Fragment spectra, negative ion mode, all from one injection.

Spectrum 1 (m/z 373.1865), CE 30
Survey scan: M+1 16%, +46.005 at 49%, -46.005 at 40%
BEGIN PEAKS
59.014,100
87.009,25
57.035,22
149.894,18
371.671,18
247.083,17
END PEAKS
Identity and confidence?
Composition C18H29O8-; not identified further. Estimated probability 0.98. Eluted at 0.0 min.
Annotated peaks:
57.035 = C3H5O-
59.014 = C2H3O2-
87.009 = C3H3O3-

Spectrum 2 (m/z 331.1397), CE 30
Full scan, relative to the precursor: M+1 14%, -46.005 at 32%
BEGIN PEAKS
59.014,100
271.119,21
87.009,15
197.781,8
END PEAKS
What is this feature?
Composition C15H23O8-; not identified further. Estimated probability 0.99. Eluted at 0.3 min.
Annotated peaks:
59.014 = C2H3O2-
87.009 = C3H3O3-
271.119 = C13H19O6-

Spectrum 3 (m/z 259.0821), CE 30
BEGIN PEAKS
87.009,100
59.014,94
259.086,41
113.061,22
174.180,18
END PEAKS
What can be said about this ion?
Composition C11H15O7-; not identified further. Estimated probability 0.99. Eluted at 1.0 min.
Annotated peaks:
59.014 = C2H3O2-
87.009 = C3H3O3-
113.061 = C6H9O2-

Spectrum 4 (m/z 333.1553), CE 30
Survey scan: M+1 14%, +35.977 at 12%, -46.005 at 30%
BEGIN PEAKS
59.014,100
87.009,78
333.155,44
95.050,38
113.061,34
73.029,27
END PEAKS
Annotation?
Composition C15H25O8-; not identified further. Estimated probability 0.94. Eluted at 0.4 min.
Annotated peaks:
59.014 = C2H3O2-
73.029 = C3H5O2-
87.009 = C3H3O3-
95.050 = C6H7O-
113.061 = C6H9O2-
333.155 = precursor

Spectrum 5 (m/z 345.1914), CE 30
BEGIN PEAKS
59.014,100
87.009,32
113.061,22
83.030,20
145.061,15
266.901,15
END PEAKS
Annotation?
Composition C17H29O7-; not identified further. Estimated probability 0.97. Eluted at 0.2 min.
Annotated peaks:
59.014 = C2H3O2-
87.009 = C3H3O3-
113.061 = C6H9O2-

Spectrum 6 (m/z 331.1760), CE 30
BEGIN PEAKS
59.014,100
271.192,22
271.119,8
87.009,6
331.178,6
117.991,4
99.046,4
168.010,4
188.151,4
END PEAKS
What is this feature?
Composition C16H27O7-; not identified further. Estimated probability 0.98. Eluted at 0.9 min.
Annotated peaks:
59.014 = C2H3O2-
87.009 = C3H3O3-
99.046 = C5H7O2-
271.119 = C13H19O6-
331.178 = precursor

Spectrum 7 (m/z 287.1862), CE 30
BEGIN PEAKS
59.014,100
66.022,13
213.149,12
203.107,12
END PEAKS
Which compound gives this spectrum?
Composition C15H27O5-; not identified further. Estimated probability 0.99. Eluted at 0.1 min.
Annotated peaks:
59.014 = C2H3O2-
203.107 = C13H15O2-
213.149 = C12H21O3-

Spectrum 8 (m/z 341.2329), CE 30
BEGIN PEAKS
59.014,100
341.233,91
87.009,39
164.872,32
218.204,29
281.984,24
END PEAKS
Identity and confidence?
Composition C19H33O5-; not identified further. Estimated probability 0.91. Eluted at 1.1 min.
Annotated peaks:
59.014 = C2H3O2-
87.009 = C3H3O3-
218.204 = C16H26-•
341.233 = precursor

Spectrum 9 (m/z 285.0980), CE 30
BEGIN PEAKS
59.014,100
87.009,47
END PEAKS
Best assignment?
Composition C13H17O7-; not identified further. Estimated probability 0.92. Eluted at 0.1 min.
Annotated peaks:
59.014 = C2H3O2-
87.009 = C3H3O3-

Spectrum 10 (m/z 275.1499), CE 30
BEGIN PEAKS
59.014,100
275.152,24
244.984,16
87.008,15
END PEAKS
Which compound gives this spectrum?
Composition C13H23O6-; not identified further. Estimated probability 0.94. Eluted at 0.8 min.
Annotated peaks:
59.014 = C2H3O2-
87.008 = C3H3O3-
275.152 = precursor

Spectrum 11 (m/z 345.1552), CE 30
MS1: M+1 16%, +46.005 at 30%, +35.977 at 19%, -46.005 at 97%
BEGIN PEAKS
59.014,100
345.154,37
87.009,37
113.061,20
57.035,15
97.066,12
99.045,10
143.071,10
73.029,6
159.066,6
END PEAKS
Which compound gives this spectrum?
Composition C16H25O8-; not identified further. Estimated probability 0.97. Eluted at 0.5 min.
Annotated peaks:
57.035 = C3H5O-
59.014 = C2H3O2-
73.029 = C3H5O2-
87.009 = C3H3O3-
97.066 = C6H9O-
99.045 = C5H7O2-
113.061 = C6H9O2-
143.071 = C7H11O3-
159.066 = C7H11O4-
345.154 = precursor

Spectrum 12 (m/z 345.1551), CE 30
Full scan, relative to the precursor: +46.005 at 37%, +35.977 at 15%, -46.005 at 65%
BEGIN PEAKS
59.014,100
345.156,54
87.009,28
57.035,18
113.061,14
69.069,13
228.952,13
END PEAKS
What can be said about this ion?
Composition C16H25O8-; not identified further. Estimated probability 0.97. Eluted at 1.1 min.
Annotated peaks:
57.035 = C3H5O-
59.014 = C2H3O2-
87.009 = C3H3O3-
113.061 = C6H9O2-
345.156 = precursor

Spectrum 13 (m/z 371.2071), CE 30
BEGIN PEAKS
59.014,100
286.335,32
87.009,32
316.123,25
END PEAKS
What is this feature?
Composition C19H31O7-; not identified further. Estimated probability 0.97. Eluted at 0.5 min.
Annotated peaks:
59.014 = C2H3O2-
87.009 = C3H3O3-

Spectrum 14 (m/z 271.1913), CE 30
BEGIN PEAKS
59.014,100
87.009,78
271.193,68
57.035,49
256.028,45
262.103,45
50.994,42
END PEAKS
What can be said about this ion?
Composition C15H27O4-; not identified further. Estimated probability 0.93. Eluted at 0.3 min.
Annotated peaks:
57.035 = C3H5O-
59.014 = C2H3O2-
87.009 = C3H3O3-
271.193 = precursor

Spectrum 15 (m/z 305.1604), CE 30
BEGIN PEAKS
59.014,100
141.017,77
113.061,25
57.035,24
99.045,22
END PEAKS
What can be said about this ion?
Composition C14H25O7-; not identified further. Another ion of the same compound would help confirm this. Estimated probability 0.94. Eluted at 0.3 min.
Annotated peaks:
57.035 = C3H5O-
59.014 = C2H3O2-
99.045 = C5H7O2-
113.061 = C6H9O2-

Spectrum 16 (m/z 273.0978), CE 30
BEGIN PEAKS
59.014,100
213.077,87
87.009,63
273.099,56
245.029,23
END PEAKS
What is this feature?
Composition C12H17O7-; not identified further. Estimated probability 0.99. Eluted at 0.0 min.
Annotated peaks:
59.014 = C2H3O2-
87.009 = C3H3O3-
213.077 = C10H13O5-
273.099 = precursor

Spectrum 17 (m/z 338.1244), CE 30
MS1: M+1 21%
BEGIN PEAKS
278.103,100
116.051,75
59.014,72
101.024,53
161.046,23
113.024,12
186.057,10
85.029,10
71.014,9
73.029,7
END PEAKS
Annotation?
Composition C16H20NO7-; not identified further. Estimated probability 0.96. Eluted at 0.7 min.
Annotated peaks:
59.014 = C2H3O2-
71.014 = C3H3O2-
73.029 = C3H5O2-
85.029 = C4H5O2-
101.024 = C4H5O3-
113.024 = C5H5O3-
116.051 = C8H6N-
161.046 = C6H9O5-
186.057 = C11H8NO2-
278.103 = C14H16NO5-

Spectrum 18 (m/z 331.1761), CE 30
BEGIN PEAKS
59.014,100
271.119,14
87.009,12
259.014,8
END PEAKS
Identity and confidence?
Composition C16H27O7-; not identified further. Estimated probability 0.98. Eluted at 0.2 min.
Annotated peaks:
59.014 = C2H3O2-
87.009 = C3H3O3-
271.119 = C13H19O6-

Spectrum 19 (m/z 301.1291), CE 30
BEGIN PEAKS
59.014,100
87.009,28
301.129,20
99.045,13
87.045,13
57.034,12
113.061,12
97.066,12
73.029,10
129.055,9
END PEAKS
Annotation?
Composition C14H21O7-; not identified further. Estimated probability 1.00. Eluted at 0.3 min.
Annotated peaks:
57.034 = C3H5O-
59.014 = C2H3O2-
73.029 = C3H5O2-
87.009 = C3H3O3-
87.045 = C4H7O2-
97.066 = C6H9O-
99.045 = C5H7O2-
113.061 = C6H9O2-
129.055 = C6H9O3-
301.129 = precursor

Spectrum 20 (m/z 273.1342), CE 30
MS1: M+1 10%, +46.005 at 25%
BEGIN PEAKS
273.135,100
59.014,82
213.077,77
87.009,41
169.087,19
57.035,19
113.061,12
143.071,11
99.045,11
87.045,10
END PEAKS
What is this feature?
Composition C13H21O6-; not identified further. Estimated probability 1.00. Eluted at 0.0 min.
Annotated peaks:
57.035 = C3H5O-
59.014 = C2H3O2-
87.009 = C3H3O3-
87.045 = C4H7O2-
99.045 = C5H7O2-
113.061 = C6H9O2-
143.071 = C7H11O3-
169.087 = C9H13O3-
213.077 = C10H13O5-
273.135 = precursor

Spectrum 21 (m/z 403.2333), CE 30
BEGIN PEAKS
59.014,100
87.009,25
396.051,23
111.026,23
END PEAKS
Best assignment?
Composition C20H35O8-; not identified further. Estimated probability 0.91. Eluted at 0.1 min.
Annotated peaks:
59.014 = C2H3O2-
87.009 = C3H3O3-

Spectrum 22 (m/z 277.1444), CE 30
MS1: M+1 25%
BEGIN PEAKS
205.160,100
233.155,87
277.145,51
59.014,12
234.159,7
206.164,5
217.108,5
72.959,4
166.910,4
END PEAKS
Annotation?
C16H21O4-; most likely C16H22O4 as [M-H]-. No structure assigned. Estimated probability 0.95. Eluted at 1.0 min.
Annotated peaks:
59.014 = C2H3O2-
205.160 = C14H21O-
233.155 = C15H21O2-
277.145 = precursor
Possible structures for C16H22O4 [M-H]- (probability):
CC1(C)CCCC2(C)C3C(=CCC12)C(=O)OC3OC=O (12%)
Octyl hydrogen phthalate, CCCCCCCCOC(=O)c1ccccc1C(=O)O (3%)
CC1=C(C(=O)C(=O)O)C(C)(C=O)CC2CC(C)(C)CC12 (3%)
none of these (82%)

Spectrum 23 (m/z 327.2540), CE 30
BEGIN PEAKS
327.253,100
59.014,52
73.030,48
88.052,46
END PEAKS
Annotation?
Composition C19H35O4-; not identified further. Estimated probability 0.90. Eluted at 0.2 min.
Annotated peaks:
59.014 = C2H3O2-
73.030 = C3H5O2-
327.253 = precursor

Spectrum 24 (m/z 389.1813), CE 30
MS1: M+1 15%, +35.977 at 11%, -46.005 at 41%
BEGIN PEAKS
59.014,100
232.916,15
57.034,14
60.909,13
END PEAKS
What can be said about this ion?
Composition C18H29O9-; not identified further. Estimated probability 0.93. Eluted at 0.5 min.
Annotated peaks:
57.034 = C3H5O-
59.014 = C2H3O2-

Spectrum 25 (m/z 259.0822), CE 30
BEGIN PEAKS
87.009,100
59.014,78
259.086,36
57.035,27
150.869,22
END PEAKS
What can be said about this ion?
Composition C11H15O7-; not identified further. Estimated probability 0.99. Eluted at 0.2 min.
Annotated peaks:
57.035 = C3H5O-
59.014 = C2H3O2-
87.009 = C3H3O3-

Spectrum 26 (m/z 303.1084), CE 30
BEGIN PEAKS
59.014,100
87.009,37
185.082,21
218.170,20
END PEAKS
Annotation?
Composition C13H19O8-; not identified further. Estimated probability 0.93. Eluted at 0.5 min.
Annotated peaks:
59.014 = C2H3O2-
87.009 = C3H3O3-
185.082 = C9H13O4-

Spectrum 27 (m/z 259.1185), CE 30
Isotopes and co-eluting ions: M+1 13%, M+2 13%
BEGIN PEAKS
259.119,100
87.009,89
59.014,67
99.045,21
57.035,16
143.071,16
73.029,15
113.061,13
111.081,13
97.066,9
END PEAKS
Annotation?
Composition C12H19O6-; not identified further. Estimated probability 1.00. Eluted at 0.9 min.
Annotated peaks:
57.035 = C3H5O-
59.014 = C2H3O2-
73.029 = C3H5O2-
87.009 = C3H3O3-
97.066 = C6H9O-
99.045 = C5H7O2-
111.081 = C7H11O-
113.061 = C6H9O2-
143.071 = C7H11O3-
259.119 = precursor

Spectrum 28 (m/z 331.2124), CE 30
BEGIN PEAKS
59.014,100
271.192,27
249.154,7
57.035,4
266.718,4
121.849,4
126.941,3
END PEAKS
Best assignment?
Composition C17H31O6-; not identified further. Estimated probability 0.91. Eluted at 0.8 min.
Annotated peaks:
59.014 = C2H3O2-
271.192 = C15H27O4-

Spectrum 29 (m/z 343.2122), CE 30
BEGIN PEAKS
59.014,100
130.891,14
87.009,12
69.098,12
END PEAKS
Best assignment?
Composition C18H31O6-; not identified further. Estimated probability 0.98. Eluted at 0.9 min.
Annotated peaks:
59.014 = C2H3O2-
87.009 = C3H3O3-

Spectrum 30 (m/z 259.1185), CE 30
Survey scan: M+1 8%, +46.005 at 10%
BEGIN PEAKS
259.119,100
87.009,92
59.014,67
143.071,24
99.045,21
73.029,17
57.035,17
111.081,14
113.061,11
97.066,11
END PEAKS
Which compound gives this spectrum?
Composition C12H19O6-; not identified further. Estimated probability 1.00. Eluted at 0.1 min.
Annotated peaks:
57.035 = C3H5O-
59.014 = C2H3O2-
73.029 = C3H5O2-
87.009 = C3H3O3-
97.066 = C6H9O-
99.045 = C5H7O2-
111.081 = C7H11O-
113.061 = C6H9O2-
143.071 = C7H11O3-
259.119 = precursor

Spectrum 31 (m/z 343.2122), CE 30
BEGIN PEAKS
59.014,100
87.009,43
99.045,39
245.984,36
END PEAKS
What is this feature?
Composition C18H31O6-; not identified further. Estimated probability 1.00. Eluted at 0.1 min.
Annotated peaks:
59.014 = C2H3O2-
87.009 = C3H3O3-
99.045 = C5H7O2-

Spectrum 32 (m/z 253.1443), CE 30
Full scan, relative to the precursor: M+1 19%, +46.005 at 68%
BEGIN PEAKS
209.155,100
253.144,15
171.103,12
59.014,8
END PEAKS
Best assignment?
Composition C14H21O4-; not identified further. Estimated probability 0.99. Eluted at 0.8 min.
Annotated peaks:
59.014 = C2H3O2-
171.103 = C9H15O3-
209.155 = C13H21O2-
253.144 = precursor
Possible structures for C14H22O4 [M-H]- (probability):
C=C1C(=O)OC(CCCCCCCC)C1C(=O)O (8%)
none of these (92%)

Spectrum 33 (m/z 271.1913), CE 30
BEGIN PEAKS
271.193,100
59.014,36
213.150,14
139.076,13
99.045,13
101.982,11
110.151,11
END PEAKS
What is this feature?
Composition C15H27O4-; not identified further. Estimated probability 0.96. Eluted at 0.8 min.
Annotated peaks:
59.014 = C2H3O2-
99.045 = C5H7O2-
139.076 = C8H11O2-
213.150 = C12H21O3-
271.193 = precursor

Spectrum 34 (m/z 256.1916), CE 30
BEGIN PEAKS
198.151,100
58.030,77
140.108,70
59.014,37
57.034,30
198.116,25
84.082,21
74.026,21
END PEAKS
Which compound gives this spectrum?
Composition C14H26NO3-; not identified further. Estimated probability 0.91. Eluted at 0.9 min.
Annotated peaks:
57.034 = C3H5O-
58.030 = C2H4NO-
59.014 = C2H3O2-
84.082 = C5H10N-
140.108 = C8H14NO-
198.151 = C11H20NO2-

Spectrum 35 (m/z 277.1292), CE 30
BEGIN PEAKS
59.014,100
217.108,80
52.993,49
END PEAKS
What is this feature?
Composition C12H21O7-; not identified further. Estimated probability 0.92. Eluted at 0.6 min.
Annotated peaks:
59.014 = C2H3O2-
217.108 = C10H17O5-

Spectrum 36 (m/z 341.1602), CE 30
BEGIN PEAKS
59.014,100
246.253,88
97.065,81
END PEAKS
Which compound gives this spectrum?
Composition C17H25O7-; not identified further. Estimated probability 0.91. Eluted at 0.2 min.
Annotated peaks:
59.014 = C2H3O2-
97.065 = C6H9O-

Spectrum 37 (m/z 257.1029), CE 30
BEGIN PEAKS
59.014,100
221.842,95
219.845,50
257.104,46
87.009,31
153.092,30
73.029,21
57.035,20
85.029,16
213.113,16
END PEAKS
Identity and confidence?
Composition C12H17O6-; not identified further. Estimated probability 0.99. Eluted at 0.7 min.
Annotated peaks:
57.035 = C3H5O-
59.014 = C2H3O2-
73.029 = C3H5O2-
85.029 = C4H5O2-
87.009 = C3H3O3-
153.092 = C9H13O2-
213.113 = C11H17O4-
257.104 = precursor

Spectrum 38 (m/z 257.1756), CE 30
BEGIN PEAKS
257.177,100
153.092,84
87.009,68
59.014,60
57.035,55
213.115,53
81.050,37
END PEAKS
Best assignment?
Composition C14H25O4-; not identified further. Estimated probability 0.99. Eluted at 0.9 min.
Annotated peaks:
57.035 = C3H5O-
59.014 = C2H3O2-
87.009 = C3H3O3-
153.092 = C9H13O2-
257.177 = precursor

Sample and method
Organism or sample type: Caenorhabditis elegans
Acquired on: Thermo Orbitrap ID-X Tribrid
Study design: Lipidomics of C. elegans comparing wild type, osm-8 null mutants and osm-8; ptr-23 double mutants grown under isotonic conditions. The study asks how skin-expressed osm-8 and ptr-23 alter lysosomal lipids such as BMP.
Run details: medium: NGM plates with OP50, 51 mM NaCl; material: whole worms (day 1 adults); genotype: osm-8(dr170) mutant; method: negative mode lipidomics, C18; time: day 1 adult
Study: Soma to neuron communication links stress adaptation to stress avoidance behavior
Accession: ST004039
